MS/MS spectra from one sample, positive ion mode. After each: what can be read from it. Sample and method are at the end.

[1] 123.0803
123.0804[100.0]
95.0855[49.1] C7H11+ (loss of CO)
81.0701[23.8] C6H9+ (loss of C2H2O)
95.0492[15.8] C6H7O+ (loss of C2H4)
93.0699[10.2] C7H9+ (loss of CH2O)
79.0544[7.8] C6H7+ (loss of C2H4O)
105.0700[5.8] C8H9+ (loss of H2O)
81.0337[3.6] C5H5O+ (loss of C3H6)
108.0570[2.8]
100.0243[2.2]
Identity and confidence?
Composition C8H11O+; not identified further. (p = 1.00). It comes off at 67 s.

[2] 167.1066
167.1066[100.0] precursor
109.0648[98.4] C7H9O+ (loss of C3H6O)
107.0855[72.6] C8H11+ (loss of C2H4O2)
149.0961[64.0] C10H13O+ (loss of H2O)
125.0961[52.5]
121.1011[37.7]
81.0700[29.2] C6H9+ (loss of C4H6O2)
149.0598[25.6]
84.9598[22.6]
131.0856[22.5] C10H11+ (loss of 2 H2O)
93.0699[18.9] C7H9+ (loss of C3H6O2)
97.1012[17.5] C7H13+ (loss of C3H2O2)
125.0597[17.1] C7H9O2+ (loss of C3H6)
123.0805[16.4]
Best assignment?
Composition C10H15O2+; not identified further. (p = 1.00). It comes off at 68 s.

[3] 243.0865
140.0467[100.0] C7H8O3+•
181.0495[89.0] C9H9O4+ (loss of C2H6O2)
155.0703[87.3] C8H11O3+ (loss of C3H4O3)
207.0652[31.3] C11H11O4+ (loss of 2 H2O)
193.0496[29.6] C10H9O4+ (loss of CH6O2)
137.0597[26.0] C8H9O2+ (loss of C3H6O4)
165.0546[24.8] C9H9O3+ (loss of C2H6O3)
123.0440[20.4] C7H7O2+ (loss of C4H8O4)
195.0652[18.6] C10H11O4+ (loss of CH4O2)
180.0416[18.6] C9H8O4+•
179.0702[14.6] C10H11O3+ (loss of CH2O2 + H2O)
133.0284[13.7] C8H5O2+ (loss of C3H10O4)
225.0756[13.0] C11H13O5+ (loss of H2O)
91.0542[10.5] C7H7+ (loss of C4H8O6)
Best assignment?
Likely formula C11H14O6 ([M+H]+, ion C11H15O6+). Class: Organooxygen compounds. (p = 1.00). It comes off at 69 s.
Candidates for C11H14O6 [M+H]+, with the chance of each: 2,3-dihydroxy-1-(4-hydroxy-3,5-dimethoxyphenyl)propan-1-one, COc1cc(C(=O)C(O)CO)cc(OC)c1O: 0.48 | methyl 2-hydroxy-2-(4-hydroxy-3,5-dimethoxyphenyl)acetate, COC(=O)C(O)c1cc(OC)c(O)c(OC)c1: 0.04 | something else: 0.48

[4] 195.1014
195.1016[100.0] precursor
107.0855[40.5] C8H11+ (loss of C3H4O3)
149.0962[39.9] C10H13O+ (loss of CH2O2)
177.0910[35.8] C11H13O2+ (loss of H2O)
131.0855[25.8] C10H11+ (loss of CH2O2 + H2O)
135.0804[22.3]
121.1012[10.0]
133.1011[9.1] C10H13+ (loss of CH2O3)
105.0699[7.9] C8H9+ (loss of C3H6O3)
153.0909[7.3] C9H13O2+ (loss of C2H2O)
93.0699[5.7] C7H9+ (loss of C4H6O3)
91.0542[5.2] C7H7+ (loss of C4H8O3)
159.0803[4.5] C11H11O+ (loss of 2 H2O)
107.0493[3.1] C7H7O+ (loss of C4H8O2)
Identity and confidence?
Composition C11H15O3+; not identified further. (p = 1.00). It comes off at 70 s.

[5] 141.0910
97.0648[100.0] C6H9O+ (loss of C2H4O)
95.0855[85.4] C7H11+ (loss of CH2O2)
81.0700[82.9] C6H9+ (loss of C2H4O2)
123.0804[65.8]
85.0285[53.4] C4H5O2+ (loss of C4H8)
141.0910[43.6] precursor
95.0492[17.0] C6H7O+ (loss of C2H6O)
99.0804[11.5] C6H11O+ (loss of C2H2O)
79.0544[11.2] C6H7+ (loss of C2H6O2)
113.0960[6.0] C7H13O+ (loss of CO)
99.0440[5.7] C5H7O2+ (loss of C3H6)
117.9661[5.2]
93.0699[5.1] C7H9+ (loss of CH4O2)
Which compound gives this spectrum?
Composition C8H13O2+; not identified further. (p = 1.00). It comes off at 73 s.

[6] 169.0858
151.0753[100.0] C9H11O2+ (loss of H2O)
123.0803[94.2]
169.0858[59.7] precursor
109.0647[56.4] C7H9O+ (loss of C2H4O2)
111.0440[44.7] C6H7O2+ (loss of C3H6O)
141.0546[36.8]
133.0647[31.2] C9H9O+ (loss of 2 H2O)
105.0698[17.4] C8H9+ (loss of CH2O2 + H2O)
95.0854[14.1] C7H11+ (loss of C2H2O3)
107.0855[12.4] C8H11+ (loss of CH2O3)
81.0698[11.1] C6H9+ (loss of C3H4O3)
79.0544[10.6] C6H7+ (loss of C3H6O3)
109.0284[9.1]
95.0491[7.0] C6H7O+ (loss of C3H6O2)
What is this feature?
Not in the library, but it fragments like Terrein (CC=CC1=CC(=O)C(O)C1O) offset by +14.0157 = +CH2. (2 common, 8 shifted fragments) So [M+H]+ of C9H12O3. The link is tentative. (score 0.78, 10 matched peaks). It comes off at 74 s.

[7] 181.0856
181.0857[100.0] precursor
121.0647[28.9] C8H9O+ (loss of C2H4O2)
93.0698[22.7] C7H9+ (loss of C3H4O3)
135.0803[21.1]
163.0752[16.0] C10H11O2+ (loss of H2O)
166.0624[15.0] C9H10O3+•
91.0542[12.0] C7H7+ (loss of C3H6O3)
95.0491[11.4] C6H7O+ (loss of C4H6O2)
99.0440[10.4] C5H7O2+ (loss of C5H6O)
149.0596[7.5] C9H9O2+ (loss of CH4O)
107.0854[6.0] C8H11+ (loss of C2H2O3)
103.0541[5.9] C8H7+ (loss of C2H6O3)
123.0439[5.9] C7H7O2+ (loss of C3H6O)
139.0752[5.0] C8H11O2+ (loss of C2H2O)
What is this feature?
Composition C10H13O3+; not identified further. (p = 1.00). It comes off at 76 s.

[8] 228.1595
166.0862[100.0] C9H12NO2+ (loss of C3H10O)
87.0441[87.9] C4H7O2+ (loss of C8H15NO)
138.0913[80.6] C8H12NO+ (loss of C4H10O2)
101.1153[46.9]
100.1118[45.8] C6H14N+ (loss of C6H8O3)
113.0597[38.7] C6H9O2+ (loss of C6H13NO)
182.0810[22.8]
210.1114[22.5]
210.1676[19.1]
120.0807[17.9] C8H10N+ (loss of C4H12O3)
84.0445[11.9] C4H6NO+ (loss of C8H16O2)
228.1593[10.3] precursor
98.0600[9.9] C5H8NO+ (loss of C7H14O2)
110.0969[8.4] C7H12N+ (loss of C5H10O3)
Best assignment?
Composition C12H22NO3+; not identified further. (p = 0.94). It comes off at 76 s.

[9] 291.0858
139.0389[100.0] C7H7O3+ (loss of C8H8O3)
123.0440[53.2] C7H7O2+ (loss of C8H8O4)
147.0440[21.1] C9H7O2+ (loss of C6H8O4)
165.0547[14.8] C9H9O3+ (loss of C6H6O3)
207.0651[12.6] C11H11O4+ (loss of C4H4O2)
161.0597[7.3] C10H9O2+ (loss of C5H6O4)
291.0863[6.7] precursor
179.0702[4.7] C10H11O3+ (loss of C5H4O3)
Annotation?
epicatechin, C15H14O6, [M+H]+, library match (level 2). SMILES c12c(O)cc(O)cc1OC(c1ccc(O)c(O)c1)C(O)C2 The spectrum does not separate it from 3`,4,4`,5,7-Pentahydroxyflavan (Oc1cc(O)c2c(c1)OC(c1ccc(O)c(O)c1)CC2O). It comes off at 78 s.

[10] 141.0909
81.0700[100.0] C6H9+ (loss of C2H4O2)
97.0648[88.3] C6H9O+ (loss of C2H4O)
95.0855[84.3] C7H11+ (loss of CH2O2)
85.0285[69.7] C4H5O2+ (loss of C4H8)
123.0803[54.4]
141.0908[42.3] precursor
99.0804[10.8] C6H11O+ (loss of C2H2O)
95.0491[10.3] C6H7O+ (loss of C2H6O)
79.0544[9.9] C6H7+ (loss of C2H6O2)
93.0699[4.3] C7H9+ (loss of CH4O2)
99.0440[4.0] C5H7O2+ (loss of C3H6)
Best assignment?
Composition C8H13O2+; not identified further. (p = 1.00). It comes off at 78 s.

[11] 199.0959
181.0858[100.0] C10H13O3+ (loss of H2O)
121.0647[24.3] C8H9O+ (loss of C2H6O3)
199.0941[18.5] precursor
93.0699[18.3] C7H9+ (loss of C3H6O4)
166.0624[15.7] C9H10O3+•
95.0491[10.0] C6H7O+ (loss of C4H8O3)
91.0542[9.4] C7H7+ (loss of C3H8O4)
149.0597[8.5]
103.0542[6.4]
139.0751[4.2] C8H11O2+ (loss of C2H4O2)
Annotation?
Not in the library, but it fragments like (3,5-dimethoxyphenyl)methan-1-ol (COc1cc(CO)cc(OC)c1) offset by +30.0106 = +CH2O. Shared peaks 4, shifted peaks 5. That gives C10H14O4 ([M+H]+). The formula is firmer than the structure. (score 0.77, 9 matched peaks). It comes off at 79 s.

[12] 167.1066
109.0648[100.0] C7H9O+ (loss of C3H6O)
167.1066[92.0] precursor
107.0855[73.6] C8H11+ (loss of C2H4O2)
125.0960[58.2]
149.0960[53.7] C10H13O+ (loss of H2O)
81.0700[32.4] C6H9+ (loss of C4H6O2)
121.1011[30.2]
131.0854[22.3] C10H11+ (loss of 2 H2O)
97.1011[20.2] C7H13+ (loss of C3H2O2)
79.0543[18.2] C6H7+ (loss of C4H8O2)
84.9598[15.6]
123.0803[15.4]
93.0698[15.1] C7H9+ (loss of C3H6O2)
91.0542[11.7] C7H7+ (loss of C3H8O2)
Best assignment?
Composition C10H15O2+; not identified further. (p = 1.00). It comes off at 81 s.

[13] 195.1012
195.1012[100.0] precursor
149.0960[68.8] C10H13O+ (loss of CH2O2)
135.0803[38.4]
107.0855[35.0] C8H11+ (loss of C3H4O3)
121.1010[28.7]
177.0908[28.0] C11H13O2+ (loss of H2O)
131.0854[15.2] C10H11+ (loss of CH2O2 + H2O)
153.0910[12.4] C9H13O2+ (loss of C2H2O)
141.0545[11.8] C7H9O3+ (loss of C4H6)
93.0698[9.5] C7H9+ (loss of C4H6O3)
105.0699[6.0] C8H9+ (loss of C3H6O3)
79.0544[4.8] C6H7+ (loss of C5H8O3)
151.0756[4.6] C9H11O2+ (loss of C2H4O)
121.0646[4.3] C8H9O+ (loss of C3H6O2)
Annotation?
Composition C11H15O3+; not identified further. (p = 1.00). It comes off at 81 s.

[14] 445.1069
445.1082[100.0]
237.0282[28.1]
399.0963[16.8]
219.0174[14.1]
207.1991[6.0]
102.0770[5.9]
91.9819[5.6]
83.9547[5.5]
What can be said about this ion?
Unassigned. It comes off at 82 s.

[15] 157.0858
157.0859[100.0] precursor
113.0596[34.9] C6H9O2+ (loss of C2H4O)
95.0491[12.7] C6H7O+ (loss of C2H6O2)
85.0648[11.0] C5H9O+ (loss of C3H4O2)
97.0648[7.2] C6H9O+ (loss of C2H4O2)
139.0753[2.8] C8H11O2+ (loss of H2O)
111.0804[2.0] C7H11O+ (loss of CH2O2)
Which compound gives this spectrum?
Composition C8H13O3+; not identified further. (p = 1.00). It comes off at 83 s.

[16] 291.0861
139.0389[100.0] C7H7O3+ (loss of C8H8O3)
123.0440[52.1] C7H7O2+ (loss of C8H8O4)
147.0439[21.8] C9H7O2+ (loss of C6H8O4)
165.0546[14.7] C9H9O3+ (loss of C6H6O3)
207.0651[11.5] C11H11O4+ (loss of C4H4O2)
161.0596[7.0] C10H9O2+ (loss of C5H6O4)
291.0861[5.6] precursor
179.0700[4.5] C10H11O3+ (loss of C5H4O3)
What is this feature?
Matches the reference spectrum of epicatechin. Formula C15H14O6, ion [M+H]+, structure Oc1cc(O)c2c(c1)OC(c1ccc(O)c(O)c1)C(O)C2. The isomer 3`,4,4`,5,7-Pentahydroxyflavan (Oc1cc(O)c2c(c1)OC(c1ccc(O)c(O)c1)CC2O) fits about as well. Class: Flavonoids. It comes off at 83 s.

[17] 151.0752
123.0804[100.0]
105.0699[22.4] C8H9+ (loss of CH2O2)
151.0753[18.5] precursor
109.0648[12.3] C7H9O+ (loss of C2H2O)
95.0855[11.2] C7H11+ (loss of C2O2)
133.0648[5.3] C9H9O+ (loss of H2O)
81.0700[4.9] C6H9+ (loss of C3H2O2)
Which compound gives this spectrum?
Composition C9H11O2+; not identified further. (p = 1.00). It comes off at 84 s.

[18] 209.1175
151.0753[100.0] C9H11O2+ (loss of C3H6O)
149.0962[86.8] C10H13O+ (loss of C2H4O2)
109.0648[63.2] C7H9O+ (loss of C5H8O2)
209.1170[57.1] precursor
177.0544[46.4]
99.0439[42.6] C5H7O2+ (loss of C7H10O)
107.0854[34.3] C8H11+ (loss of C4H6O3)
167.1063[33.3] C10H15O2+ (loss of C2H2O)
191.1059[31.9] C12H15O2+ (loss of H2O)
121.0646[25.6] C8H9O+ (loss of C4H8O2)
93.0700[23.2] C7H9+ (loss of C5H8O3)
123.0806[23.1]
163.1117[22.5] C11H15O+ (loss of CH2O2)
121.1013[22.4]
Annotation?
Composition C12H17O3+; not identified further. (p = 1.00). It comes off at 85 s.

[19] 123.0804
123.0804[100.0]
95.0855[43.1] C7H11+ (loss of CO)
81.0700[18.6] C6H9+ (loss of C2H2O)
79.0544[12.0] C6H7+ (loss of C2H4O)
93.0699[9.0] C7H9+ (loss of CH2O)
95.0491[7.6] C6H7O+ (loss of C2H4)
105.0699[6.2] C8H9+ (loss of H2O)
81.0336[2.1] C5H5O+ (loss of C3H6)
What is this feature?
Composition C8H11O+; not identified further. (p = 1.00). It comes off at 85 s.

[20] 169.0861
169.0859[100.0] precursor
141.0545[80.9] C7H9O3+ (loss of C2H4)
123.0804[66.9]
125.0596[47.7] C7H9O2+ (loss of C2H4O)
109.0283[24.5] C6H5O2+ (loss of C3H8O)
97.0648[23.7] C6H9O+ (loss of C3H4O2)
111.0440[22.9] C6H7O2+ (loss of C3H6O)
151.0754[22.7] C9H11O2+ (loss of H2O)
109.0648[20.0] C7H9O+ (loss of C2H4O2)
95.0854[18.9] C7H11+ (loss of C2H2O3)
126.0310[16.8] C6H6O3+•
143.0701[12.8] C7H11O3+ (loss of C2H2)
81.0700[10.8] C6H9+ (loss of C3H4O3)
113.0596[9.6] C6H9O2+ (loss of C3H4O)
Annotation?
Composition C9H13O3+; not identified further. (p = 1.00). It comes off at 87 s.

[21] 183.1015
99.0440[100.0] C5H7O2+ (loss of C5H8O)
183.1014[58.9] precursor
155.1066[23.4] C9H15O2+ (loss of CO)
127.0752[21.4] C7H11O2+ (loss of C3H4O)
165.0909[21.2] C10H13O2+ (loss of H2O)
123.0803[17.6]
125.0596[13.4] C7H9O2+ (loss of C3H6O)
137.0960[13.3] C9H13O+ (loss of CH2O2)
141.0908[9.4] C8H13O2+ (loss of C2H2O)
95.0855[8.2] C7H11+ (loss of C3H4O3)
147.0803[5.7] C10H11O+ (loss of 2 H2O)
97.0648[5.5] C6H9O+ (loss of C4H6O2)
93.0699[5.1] C7H9+ (loss of C3H6O3)
119.0854[4.6] C9H11+ (loss of CH2O2 + H2O)
Identity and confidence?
Composition C10H15O3+; not identified further. (p = 1.00). It comes off at 87 s.

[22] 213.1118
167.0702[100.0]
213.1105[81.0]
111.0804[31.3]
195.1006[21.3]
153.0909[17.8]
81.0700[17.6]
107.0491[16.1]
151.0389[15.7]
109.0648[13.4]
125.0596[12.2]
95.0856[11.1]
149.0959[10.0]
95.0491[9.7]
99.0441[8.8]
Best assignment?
Not annotated. It comes off at 87 s.

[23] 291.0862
139.0389[100.0] C7H7O3+ (loss of C8H8O3)
123.0440[54.7] C7H7O2+ (loss of C8H8O4)
147.0439[23.9] C9H7O2+ (loss of C6H8O4)
165.0546[15.3] C9H9O3+ (loss of C6H6O3)
207.0651[11.6] C11H11O4+ (loss of C4H4O2)
161.0596[7.7] C10H9O2+ (loss of C5H6O4)
291.0864[5.5] precursor
179.0701[4.9] C10H11O3+ (loss of C5H4O3)
What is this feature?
Neutral formula C15H14O6 ([M+H]+); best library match epicatechin, SMILES Oc1cc(O)c2c(c1)OC(c1ccc(O)c(O)c1)C(O)C2. The spectrum does not separate it from 3`,4,4`,5,7-Pentahydroxyflavan (Oc1cc(O)c2c(c1)OC(c1ccc(O)c(O)c1)CC2O). (Phenylpropanoids and polyketides / Flavonoids). It comes off at 89 s.

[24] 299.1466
299.1463[100.0] precursor
281.1358[18.0] C13H22NaO5+ (loss of H2O)
251.1252[14.8] C12H20NaO4+ (loss of CH4O2)
241.1049[3.7] C10H18NaO5+ (loss of C3H6O)
197.0782[2.2] C8H14NaO4+ (loss of C5H10O2)
269.1363[2.0] C12H22NaO5+ (loss of CH2O)
167.0680[1.2] C7H12NaO3+ (loss of C6H12O3)
123.0423[0.9] C5H8NaO2+ (loss of C8H16O4)
263.1240[0.9]
Annotation?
Likely formula C13H24O6 ([M+Na]+, ion C13H24NaO6+). (p = 0.94). It comes off at 89 s.

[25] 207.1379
207.1378[100.0] precursor
149.0961[74.2] C10H13O+ (loss of C3H6O)
161.0958[14.7] C11H13O+ (loss of C2H6O)
189.1272[13.3] C13H17O+ (loss of H2O)
107.0856[12.7] C8H11+ (loss of C5H8O2)
119.0855[10.9] C9H11+ (loss of C4H8O2)
109.0647[10.9] C7H9O+ (loss of C6H10O)
165.1274[9.6] C11H17O+ (loss of C2H2O)
105.0697[9.3] C8H9+ (loss of C5H10O2)
179.1067[8.7] C11H15O2+ (loss of C2H4)
123.0801[8.4]
147.0801[8.3] C10H11O+ (loss of C3H8O)
147.1168[7.3] C11H15+ (loss of C2H4O2)
133.1012[6.8] C10H13+ (loss of C3H6O2)
What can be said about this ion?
Composition C13H19O2+; not identified further. (p = 1.00). It comes off at 90 s.

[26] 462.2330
265.1432[100.0] C15H21O4+ (loss of C6H15NO6)
247.1326[34.2] C15H19O3+
203.1068[15.2] C13H15O2+
175.0751[14.1] C11H11O2+
135.0805[11.6]
201.1272[11.5] C14H17O+
187.1115[10.5] C13H15O+
161.0957[10.4] C11H13O+
217.1222[10.2] C14H17O2+
229.1224[10.2] C15H17O2+
199.1116[8.9] C14H15O+
175.1122[7.0] C12H15O+
165.0908[6.9] C10H13O2+
95.0491[6.5] C6H7O+
Annotation?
Likely formula C21H32O10 ([M+NH4]+, ion C21H36NO10+). Class: Prenol lipids. (p = 0.97). It comes off at 91 s.
Candidates for C21H32O10 [M+NH4]+, with the chance of each: dihydrophaseic acid 4-O-glucoside, CC(C=CC1(O)C2(C)COC1(C)CC(OC1OC(CO)C(O)C(O)C1O)C2)=CC(=O)O: 0.27 | CC1C2(OC3OC(CO)C(O)C(O)C3O)CC34CC(=O)OC3(CC(O)C4C)C1(C)CO2: 0.05 | something else: 0.68

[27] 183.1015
99.0440[100.0] C5H7O2+ (loss of C5H8O)
183.1015[64.1] precursor
155.1066[25.0] C9H15O2+ (loss of CO)
165.0909[23.5] C10H13O2+ (loss of H2O)
127.0752[21.3] C7H11O2+ (loss of C3H4O)
123.0803[18.9]
125.0596[16.6] C7H9O2+ (loss of C3H6O)
137.0960[14.0] C9H13O+ (loss of CH2O2)
95.0855[8.8] C7H11+ (loss of C3H4O3)
141.0908[8.8] C8H13O2+ (loss of C2H2O)
97.0648[6.5] C6H9O+ (loss of C4H6O2)
147.0804[6.4] C10H11O+ (loss of 2 H2O)
93.0699[6.0] C7H9+ (loss of C3H6O3)
81.0700[4.2] C6H9+ (loss of C4H6O3)
Identity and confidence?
Composition C10H15O3+; not identified further. (p = 1.00). It comes off at 93 s.

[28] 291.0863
139.0389[100.0] C7H7O3+ (loss of C8H8O3)
123.0440[54.4] C7H7O2+ (loss of C8H8O4)
147.0440[23.0] C9H7O2+ (loss of C6H8O4)
165.0546[15.4] C9H9O3+ (loss of C6H6O3)
207.0651[11.3] C11H11O4+ (loss of C4H4O2)
161.0597[7.3] C10H9O2+ (loss of C5H6O4)
291.0863[5.8] precursor
179.0701[4.7] C10H11O3+ (loss of C5H4O3)
Annotation?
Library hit: epicatechin; C15H14O6; [M+H]+; Oc1cc(O)cc2c1CC(O)C(c1ccc(O)c(O)c1)O2. Could also be 3`,4,4`,5,7-Pentahydroxyflavan (Oc1cc(O)c2c(c1)OC(c1ccc(O)c(O)c1)CC2O). It comes off at 94 s.

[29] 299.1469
299.1461[100.0] precursor
281.1357[17.2] C13H22NaO5+ (loss of H2O)
251.1252[13.8] C12H20NaO4+ (loss of CH4O2)
241.1047[2.1] C10H18NaO5+ (loss of C3H6O)
269.1357[1.9] C12H22NaO5+ (loss of CH2O)
167.0677[1.7] C7H12NaO3+ (loss of C6H12O3)
225.1105[0.8] C10H18NaO4+ (loss of C3H6O2)
263.1258[0.8]
What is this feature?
Likely formula C13H24O6 ([M+Na]+, ion C13H24NaO6+). (p = 0.96). It comes off at 95 s.

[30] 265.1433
175.0753[100.0] C11H11O2+ (loss of C4H10O2)
135.0803[82.0]
119.0855[64.6] C9H11+ (loss of C6H10O4)
265.1432[60.2] precursor
187.1116[53.0] C13H15O+ (loss of C2H6O3)
175.1115[52.2] C12H15O+ (loss of C3H6O3)
161.0961[48.7] C11H13O+ (loss of C4H8O3)
201.1273[48.5] C14H17O+ (loss of CH2O2 + H2O)
159.1168[48.3] C12H15+ (loss of C3H6O4)
247.1327[48.2] C15H19O3+ (loss of H2O)
203.1064[47.8] C13H15O2+ (loss of C2H6O2)
159.0805[44.4] C11H11O+ (loss of C4H10O3)
165.0909[42.6] C10H13O2+ (loss of C5H8O2)
147.0803[42.5] C10H11O+ (loss of C5H10O3)
What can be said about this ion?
Composition C15H21O4+; not identified further. (p = 1.00). It comes off at 97 s.

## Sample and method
Study organism: Homo sapiens
Instrument: Q Exactive
Sample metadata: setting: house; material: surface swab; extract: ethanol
Title: Homechem LCMS data
